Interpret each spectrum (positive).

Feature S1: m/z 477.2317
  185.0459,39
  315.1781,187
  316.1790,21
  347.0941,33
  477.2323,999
Composition C20H38NaO11+; not identified further. Retention 5.1 min.
Chance of each structure for C20H38O11 [M+Na]+: CCCCCCCCOC1OC(CO)C(OC2OC(CO)C(O)C(O)C2O)C(O)C1O: 30% | CCCCCCCCOC1OC(CO)C(O)C(O)C1OC1OC(CO)C(O)C(O)C1O: 17% | none of these: 53%

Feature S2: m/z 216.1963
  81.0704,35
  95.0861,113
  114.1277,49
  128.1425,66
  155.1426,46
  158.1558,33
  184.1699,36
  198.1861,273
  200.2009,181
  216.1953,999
Composition C12H26NO2+; not identified further. Retention 5.4 min.

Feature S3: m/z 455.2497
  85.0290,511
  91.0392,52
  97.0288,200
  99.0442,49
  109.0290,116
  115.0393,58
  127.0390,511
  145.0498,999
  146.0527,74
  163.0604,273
Composition C20H39O11+; not identified further. Class: Fatty Acyls. Retention 4.9 min.

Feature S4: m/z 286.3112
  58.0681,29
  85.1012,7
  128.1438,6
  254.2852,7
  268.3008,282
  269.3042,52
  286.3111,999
Composition C18H40NO+; not identified further. Retention 7.7 min.

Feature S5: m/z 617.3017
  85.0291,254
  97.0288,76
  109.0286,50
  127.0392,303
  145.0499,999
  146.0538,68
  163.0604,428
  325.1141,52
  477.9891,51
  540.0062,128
Ion C26H49O16+, likely [M+H]+ of C26H48O16; structure open. Retention 4.3 min.

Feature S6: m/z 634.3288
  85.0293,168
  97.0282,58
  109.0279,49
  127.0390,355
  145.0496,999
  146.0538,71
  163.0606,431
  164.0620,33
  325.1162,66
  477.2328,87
Ion C26H52NO16+, likely [M+NH4]+ of C26H48O16; structure open. Retention 4.3 min.
Chance of each structure for C26H48O16 [M+NH4]+: CCCCCCCCOC1OC(COC2OC(COC3OC(CO)C(O)C(O)C3O)C(O)C(O)C2O)C(O)C(O)C1O: 9% | CCCCCCCCOC1OC(COC2OC(CO)C(O)C(O)C2O)C(O)C(OC2OC(CO)C(O)C(O)C2O)C1O: 7% | CCCCCCCCOC1OC(CO)C(OC2OC(CO)C(OC3OC(CO)C(O)C(O)C3O)C(O)C2O)C(O)C1O: 4% | none of these: 80%

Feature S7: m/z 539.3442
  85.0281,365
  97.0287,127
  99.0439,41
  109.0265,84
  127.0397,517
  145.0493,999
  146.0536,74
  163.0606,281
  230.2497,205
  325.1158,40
Ion C26H51O11+, likely [M+H]+ of C26H50O11; structure open. Class: Fatty Acyls. Retention 6.4 min.
Chance of each structure for C26H50O11 [M+H]+: CCCCCCCCCCCCCCOC1OC(CO)C(OC2OC(CO)C(O)C(O)C2O)C(O)C1O: 11% | CCCCCCCCCCCCCCOC1OC(COC2OC(CO)C(O)C(O)C2O)C(O)C(O)C1O: 4% | CCCCCCCCCCCCCCOC1OC(CO)C(O)C(O)C1OC1OC(CO)C(O)C(O)C1O: 4% | none of these: 81%

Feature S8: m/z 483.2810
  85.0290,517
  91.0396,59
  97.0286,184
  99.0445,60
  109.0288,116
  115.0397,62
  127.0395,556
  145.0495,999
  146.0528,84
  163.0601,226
Composition C22H43O11+; not identified further. Class: Fatty Acyls. Retention 5.6 min.

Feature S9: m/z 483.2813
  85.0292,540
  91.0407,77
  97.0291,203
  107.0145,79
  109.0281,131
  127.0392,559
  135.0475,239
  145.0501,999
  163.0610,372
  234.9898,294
Composition C22H43O11+; not identified further. Class: Fatty Acyls. Retention 5.0 min.

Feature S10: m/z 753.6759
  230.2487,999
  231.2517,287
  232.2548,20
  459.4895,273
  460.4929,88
Unassigned. Retention 6.8 min.

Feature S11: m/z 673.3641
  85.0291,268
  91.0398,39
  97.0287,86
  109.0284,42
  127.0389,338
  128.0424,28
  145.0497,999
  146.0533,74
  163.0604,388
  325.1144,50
Composition C30H57O16+; not identified further. Retention 5.8 min.

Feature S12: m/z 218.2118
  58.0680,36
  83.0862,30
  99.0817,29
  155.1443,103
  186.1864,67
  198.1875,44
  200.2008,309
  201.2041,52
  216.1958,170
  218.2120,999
Composition C12H28NO2+; not identified further. Retention 5.4 min.

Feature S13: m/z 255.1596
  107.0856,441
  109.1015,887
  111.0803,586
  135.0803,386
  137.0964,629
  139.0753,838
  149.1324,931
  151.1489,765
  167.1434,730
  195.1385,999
Composition C14H23O4+; not identified further. Retention 5.5 min.

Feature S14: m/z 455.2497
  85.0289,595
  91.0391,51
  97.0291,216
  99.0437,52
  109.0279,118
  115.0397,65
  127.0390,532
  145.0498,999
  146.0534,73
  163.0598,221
Composition C20H39O11+; not identified further. Class: Fatty Acyls. Retention 4.5 min.

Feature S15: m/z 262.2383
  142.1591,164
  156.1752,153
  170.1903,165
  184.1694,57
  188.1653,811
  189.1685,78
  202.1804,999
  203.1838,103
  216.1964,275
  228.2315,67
Best ion formula, uncertain: C14H32NO3+. Retention 5.7 min.

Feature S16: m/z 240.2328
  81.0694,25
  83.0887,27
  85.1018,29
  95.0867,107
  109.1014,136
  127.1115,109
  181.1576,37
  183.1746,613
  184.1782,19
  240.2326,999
Best ion formula, uncertain: C15H30NO+. Retention 5.9 min.

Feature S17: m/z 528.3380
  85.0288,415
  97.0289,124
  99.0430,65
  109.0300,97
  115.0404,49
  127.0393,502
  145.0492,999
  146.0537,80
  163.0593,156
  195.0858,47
C24H46O11, [M+NH4]+, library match (level 2). SMILES CCCCCCCCCCCCOC1OC(CO)C(OC2OC(CO)C(O)C(O)C2O)C(O)C1O The spectrum does not place double bonds or branches. Retention 5.8 min.

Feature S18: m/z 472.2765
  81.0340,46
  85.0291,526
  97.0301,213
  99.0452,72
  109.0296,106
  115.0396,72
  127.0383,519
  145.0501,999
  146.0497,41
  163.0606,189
Ion C20H42NO11+, likely [M+NH4]+ of C20H38O11; structure open. Class: Fatty Acyls. Retention 4.5 min.
Chance of each structure for C20H38O11 [M+NH4]+: CCCCCCCCOC1OC(CO)C(OC2OC(CO)C(O)C(O)C2O)C(O)C1O: 18% | none of these: 82%

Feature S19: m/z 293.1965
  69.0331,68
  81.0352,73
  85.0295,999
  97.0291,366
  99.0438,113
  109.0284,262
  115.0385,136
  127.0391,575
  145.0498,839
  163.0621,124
Composition C14H29O6+; not identified further. Class: Fatty Acyls. Retention 4.5 min.

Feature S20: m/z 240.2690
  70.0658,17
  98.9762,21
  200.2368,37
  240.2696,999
Composition C16H34N+; not identified further. Possibly formed in the source. Retention 7.7 min.

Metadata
Source given for the study: food metagenome
Mass spectrometer: maXis
Sample: extract: ethanol-water (9:1); method: C18 reverse phase, positive ESI, maXis Impact HD
Data set: GFOP - Food - Plate1-26;28
Keywords: Food, Global FoodOmics, GFOP, Beverage
Repository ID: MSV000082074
